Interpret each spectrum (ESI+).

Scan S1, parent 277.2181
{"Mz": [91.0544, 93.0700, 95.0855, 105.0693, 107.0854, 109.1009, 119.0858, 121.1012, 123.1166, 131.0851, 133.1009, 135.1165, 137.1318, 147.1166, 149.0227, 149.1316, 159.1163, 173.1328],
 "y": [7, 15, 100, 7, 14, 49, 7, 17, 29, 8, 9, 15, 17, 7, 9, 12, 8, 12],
 "assignment": ["C7H7+", "C7H9+", "C7H11+", "C8H9+", "C8H11+", "C8H13+", "C9H11+", "C9H13+", "C9H15+", "C10H11+", "C10H13+", "C10H15+", "C10H17+", "C11H15+", "", "C11H17+", "C12H15+", "C13H17+"]}
Call: Ion formula C18H29O2+; adduct and structure open. Confidence 1.00. RT = 23.3 min

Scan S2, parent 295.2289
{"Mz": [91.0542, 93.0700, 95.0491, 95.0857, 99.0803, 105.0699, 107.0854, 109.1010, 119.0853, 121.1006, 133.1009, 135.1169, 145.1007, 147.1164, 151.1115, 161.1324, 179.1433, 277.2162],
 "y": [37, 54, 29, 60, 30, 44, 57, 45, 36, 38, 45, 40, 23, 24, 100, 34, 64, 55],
 "assignment": ["C7H7+", "C7H9+", "C6H7O+", "C7H11+", "C6H11O+", "C8H9+", "C8H11+", "C8H13+", "C9H11+", "C9H13+", "C10H13+", "C10H15+", "", "C11H15+", "C10H15O+", "C12H17+", "C12H19O+", "C18H29O2+ (loss of H2O)"]}
Call: Level 3: C18H30O3 | [M+H]+ | FA 18:3;O or isomer. Only the carbons, unsaturation and extra oxygens of the chain are known. Belongs to fatty acid. RT = 23.3 min

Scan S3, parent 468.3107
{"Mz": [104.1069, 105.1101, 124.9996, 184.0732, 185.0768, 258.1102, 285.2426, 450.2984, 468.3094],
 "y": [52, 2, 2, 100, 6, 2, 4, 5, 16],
 "assignment": ["C5H14NO+", "", "", "C5H15NO4P+", "", "", "", "C22H45NO6P+ (loss of H2O)", "precursor"]}
Call: Fragments are those of a lysophosphatidylcholine. Mass fits LPC 14:0, C22H46NO7P, as [M+H]+. RT = 23.5 min

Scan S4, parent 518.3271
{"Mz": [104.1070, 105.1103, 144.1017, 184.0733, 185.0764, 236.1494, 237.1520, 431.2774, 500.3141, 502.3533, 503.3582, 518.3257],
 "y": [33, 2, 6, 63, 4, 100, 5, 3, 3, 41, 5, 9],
 "assignment": ["C5H14NO+", "", "C7H14NO2+", "C5H15NO4P+", "", "", "", "", "", "", "", "precursor"]}
Call: lysophosphatidylcholine; LPC 18:3; C26H48NO7P; [M+H]+. Double-bond position and branching are not determined. RT = 23.8 min

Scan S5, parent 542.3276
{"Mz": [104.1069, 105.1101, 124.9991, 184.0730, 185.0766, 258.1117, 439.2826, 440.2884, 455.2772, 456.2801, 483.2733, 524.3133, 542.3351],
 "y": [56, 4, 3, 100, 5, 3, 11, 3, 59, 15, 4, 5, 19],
 "assignment": ["C5H14NO+", "", "", "C5H15NO4P+", "", "", "", "", "", "", "", "C28H47NO6P+ (loss of H2O)", ""]}
Call: Fragments are those of a lysophosphatidylcholine. Mass fits LPC 20:5, C28H48NO7P, as [M+H]+. Double-bond position and branching are not determined. RT = 23.8 min

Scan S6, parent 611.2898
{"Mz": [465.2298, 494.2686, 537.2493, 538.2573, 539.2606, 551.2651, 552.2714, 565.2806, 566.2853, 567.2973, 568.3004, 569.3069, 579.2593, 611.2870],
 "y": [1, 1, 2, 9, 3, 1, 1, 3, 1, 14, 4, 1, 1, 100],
 "assignment": ["", "C33H36NO3+", "C32H33N4O4+ (loss of C3H6O2)", "C34H36NO5+ (loss of CH3N3O)", "", "C33H35N4O4+ (loss of C2H4O2)", "", "C34H37N4O4+ (loss of CH2O2)", "", "C34H39N4O4+ (loss of CO2)", "", "", "", "precursor"]}
Call: C35H39N4O6+; most likely C35H38N4O6 as [M+H]+. No structure assigned. Class: Tetrapyrroles and derivatives. Confidence 0.95. RT = 23.9 min

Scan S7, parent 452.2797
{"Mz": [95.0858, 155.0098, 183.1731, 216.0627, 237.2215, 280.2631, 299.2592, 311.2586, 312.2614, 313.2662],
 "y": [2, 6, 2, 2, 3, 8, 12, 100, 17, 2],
 "assignment": ["", "C3H8O5P+", "", "", "", "C18H34NO+", "C18H35O3+", "C19H35O3+", "", ""]}
Call: Fragments are those of a lysophosphatidylethanolamine. Mass fits LPE 16:1, C21H42NO7P, as [M+H]+. The chain is known only by its carbons and double bonds. RT = 24.0 min

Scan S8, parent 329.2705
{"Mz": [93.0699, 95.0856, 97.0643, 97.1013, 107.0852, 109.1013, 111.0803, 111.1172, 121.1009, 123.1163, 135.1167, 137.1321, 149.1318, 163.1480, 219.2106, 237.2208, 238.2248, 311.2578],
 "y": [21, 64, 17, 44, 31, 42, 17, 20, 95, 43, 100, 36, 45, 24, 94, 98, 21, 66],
 "assignment": ["C7H9+", "C7H11+", "C6H9O+", "C7H13+", "C8H11+", "C8H13+", "C7H11O+", "C8H15+", "C9H13+", "C9H15+", "C10H15+", "C10H17+", "C11H17+", "C12H19+", "C16H27+", "C16H29O+ (loss of C3H8O3)", "", "C19H35O3+ (loss of H2O)"]}
Call: C19H37O4+; most likely C19H36O4 as [M+H]+. No structure assigned. Class: Glycerolipids. Confidence 0.97. RT = 24.1 min

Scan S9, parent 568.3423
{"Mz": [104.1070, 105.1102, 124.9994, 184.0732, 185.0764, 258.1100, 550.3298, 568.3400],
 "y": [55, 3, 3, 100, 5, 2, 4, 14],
 "assignment": ["C5H14NO+", "", "", "C5H15NO4P+", "", "", "C30H49NO6P+ (loss of H2O)", "precursor"]}
Call: Fragments are those of a lysophosphatidylcholine. Mass fits LPC 22:6, C30H50NO7P, as [M+H]+. Double-bond position and branching are not determined. RT = 24.3 min

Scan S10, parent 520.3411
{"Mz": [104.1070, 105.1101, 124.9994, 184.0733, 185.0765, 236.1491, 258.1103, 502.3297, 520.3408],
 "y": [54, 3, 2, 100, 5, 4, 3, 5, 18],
 "assignment": ["C5H14NO+", "", "", "C5H15NO4P+", "", "", "", "C26H49NO6P+ (loss of H2O)", "precursor"]}
Call: Fragments are those of a lysophosphatidylcholine. Mass fits LPC 18:2, C26H50NO7P, as [M+H]+. Double-bond position and branching are not determined. RT = 24.3 min

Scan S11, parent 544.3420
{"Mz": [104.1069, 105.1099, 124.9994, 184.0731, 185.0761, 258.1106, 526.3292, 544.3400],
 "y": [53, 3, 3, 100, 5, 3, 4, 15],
 "assignment": ["C5H14NO+", "", "", "C5H15NO4P+", "", "", "", "precursor"]}
Call: Fragments are those of a lysophosphatidylcholine. Mass fits LPC 20:4, C28H50NO7P, as [M+H]+. Double-bond position and branching are not determined. RT = 24.3 min

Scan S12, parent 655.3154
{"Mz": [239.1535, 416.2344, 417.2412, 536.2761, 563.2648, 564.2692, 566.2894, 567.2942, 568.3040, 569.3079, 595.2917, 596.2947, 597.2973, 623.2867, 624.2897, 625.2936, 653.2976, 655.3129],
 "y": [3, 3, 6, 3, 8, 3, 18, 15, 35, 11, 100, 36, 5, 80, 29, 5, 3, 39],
 "assignment": ["", "", "C28H33O3+", "", "C34H35N4O4+ (loss of C3H8O3)", "", "C36H40NO5+ (loss of CH3N3O2)", "C34H39N4O4+ (loss of C3H4O3)", "", "", "C35H39N4O5+ (loss of C2H4O2)", "", "", "C36H39N4O6+ (loss of CH4O)", "", "", "", "precursor"]}
Call: C37H43N4O7+; most likely C37H42N4O7 as [M+H]+. No structure assigned. Class: Tetrapyrroles and derivatives. Confidence 0.91. RT = 24.5 min.
Ranked candidates for C37H42N4O7 [M+H]+: C=Cc1c2[nH]c(c1C)C=C1NC(=C(C(=O)C(=O)OC)c3[nH]c(c(C)c3C(=O)OC)C=c3[nH]c(c(C)c3CC)=C2)C(CCC(=O)OC)C1C, p=19% | C=Cc1c(C)c2cc3[nH]c(cc4nc(c(CC(=O)OC)c5nc(cc1[nH]2)C(C)=C5C(=O)OC)C(CCC(=O)OC)C4C)c(C)c3CCO, p=14% | CCC1c2cc3[nH]c4c(c3C)C(=O)C(C(=O)OC)c4c3nc(cc4[nH]c(cc(n2)C1C)c(C(C)=O)c4C)C(C)C3CCC(=O)OCCO, p=3% | none of these, p=64%

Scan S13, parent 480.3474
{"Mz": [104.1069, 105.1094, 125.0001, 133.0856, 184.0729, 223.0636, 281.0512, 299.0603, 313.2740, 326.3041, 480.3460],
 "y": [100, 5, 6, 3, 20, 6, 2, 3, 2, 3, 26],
 "assignment": ["C5H14NO+", "", "C2H6O4P+", "", "C5H15NO4P+", "", "", "", "", "", "precursor"]}
Call: C24H51NO6P+; most likely C24H50NO6P as [M+H]+. No structure assigned. Class: Glycerophospholipids. Confidence 0.98. RT = 24.7 min

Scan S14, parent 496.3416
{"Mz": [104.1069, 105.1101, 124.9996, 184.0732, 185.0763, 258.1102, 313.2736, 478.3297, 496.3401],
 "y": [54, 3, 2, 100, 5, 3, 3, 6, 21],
 "assignment": ["C5H14NO+", "", "", "C5H15NO4P+", "", "", "", "C24H49NO6P+ (loss of H2O)", "precursor"]}
Call: lysophosphatidylcholine; LPC 16:0; C24H50NO7P; [M+H]+. Branching and the place of the chain on the backbone are not determined. RT = 24.7 min

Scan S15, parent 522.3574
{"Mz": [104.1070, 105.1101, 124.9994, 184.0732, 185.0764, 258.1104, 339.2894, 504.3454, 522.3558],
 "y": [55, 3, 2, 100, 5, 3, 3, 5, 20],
 "assignment": ["C5H14NO+", "", "", "C5H15NO4P+", "", "", "", "C26H51NO6P+ (loss of H2O)", "precursor"]}
Call: Fragments are those of a lysophosphatidylcholine. Mass fits LPC 18:1, C26H52NO7P, as [M+H]+. RT = 24.9 min

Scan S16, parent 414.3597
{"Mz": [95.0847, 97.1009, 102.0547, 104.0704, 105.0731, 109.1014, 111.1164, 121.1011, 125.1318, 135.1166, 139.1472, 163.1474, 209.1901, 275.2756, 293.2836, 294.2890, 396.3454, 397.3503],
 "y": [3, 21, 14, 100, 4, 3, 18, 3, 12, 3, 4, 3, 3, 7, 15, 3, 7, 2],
 "assignment": ["", "C7H13+", "C4H8NO2+", "C4H10NO2+", "", "", "C8H15+", "", "C9H17+", "", "", "", "", "", "C20H37O+", "", "C24H46NO3+ (loss of H2O)", ""]}
Call: Ion formula C24H48NO4+; adduct and structure open. Confidence 1.00. RT = 25.0 min

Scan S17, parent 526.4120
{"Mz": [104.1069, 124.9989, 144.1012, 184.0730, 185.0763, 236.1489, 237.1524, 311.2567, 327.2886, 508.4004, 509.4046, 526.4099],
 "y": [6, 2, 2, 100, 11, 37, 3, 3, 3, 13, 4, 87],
 "assignment": ["", "", "", "", "", "C10H22NO5+", "", "", "", "C30H54NO5+ (loss of H2O)", "", "precursor"]}
Call: Fragments are those of a lyso-DGTS or lyso-DGTA betaine lipid. Mass fits LDGTS 20:2, C30H55NO6, as [M+H]+. The chain is known only by its carbons and double bonds. RT = 25.4 min

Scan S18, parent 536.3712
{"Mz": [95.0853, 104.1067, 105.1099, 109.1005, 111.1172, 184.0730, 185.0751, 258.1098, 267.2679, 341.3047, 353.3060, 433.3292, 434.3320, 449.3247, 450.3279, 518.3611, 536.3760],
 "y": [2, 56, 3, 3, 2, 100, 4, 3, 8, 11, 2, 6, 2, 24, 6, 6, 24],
 "assignment": ["", "C5H14NO+", "", "", "", "C5H15NO4P+", "", "", "C18H35O+", "C21H41O3+", "", "C27H45O4+", "", "", "", "C27H53NO6P+ (loss of H2O)", "precursor"]}
Call: Level 3: LPC 19:1 | C27H54NO7P | [M+H]+. Double-bond position and branching are not determined. RT = 25.5 min

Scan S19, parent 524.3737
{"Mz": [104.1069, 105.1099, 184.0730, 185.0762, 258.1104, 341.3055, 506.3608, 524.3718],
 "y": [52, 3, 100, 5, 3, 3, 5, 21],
 "assignment": ["C5H14NO+", "", "C5H15NO4P+", "", "", "", "C26H53NO6P+ (loss of H2O)", "precursor"]}
Call: [M+H]+ of LPC 18:0, C26H54NO7P (rule-based lipid annotation). Branching and the place of the chain on the backbone are not determined. RT = 25.6 min

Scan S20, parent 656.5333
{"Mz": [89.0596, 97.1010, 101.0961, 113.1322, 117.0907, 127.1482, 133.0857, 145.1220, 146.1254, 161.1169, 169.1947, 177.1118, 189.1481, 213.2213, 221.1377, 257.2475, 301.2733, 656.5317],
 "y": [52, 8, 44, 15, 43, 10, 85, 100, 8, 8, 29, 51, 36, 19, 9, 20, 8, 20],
 "assignment": ["", "C7H13+", "C6H13O+", "C8H17+", "C6H13O2+", "C9H19+", "", "C8H17O2+", "", "C8H17O3+", "C12H25+", "", "C10H21O3+", "C14H29O+", "", "C16H33O2+", "C18H37O3+", "precursor"]}
Call: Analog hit: Polidocanol | CCCCCCCCCCCCOCCOCCOCCOCCOCCOCCOCCOCCOCCO | [M+NH4]+ | delta +56.0626 | +C4H8. 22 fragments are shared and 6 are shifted. Ion C34H74NO10+, neutral C34H70O10. Most simply C4H8 more (longer chain), position undetermined. The formula is firmer than the structure. RT = 26.1 min

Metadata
Source given for the study: freshwater phytoplankton environmental sample
Mass spectrometer: impact
Sample metadata: extract: 75% methanol in water; material: plankton net biomass from pond surface water; method: C18 reversed-phase, ESI positive, Bruker Impact HD QTOF; setting: eutrophic fishpond
Study: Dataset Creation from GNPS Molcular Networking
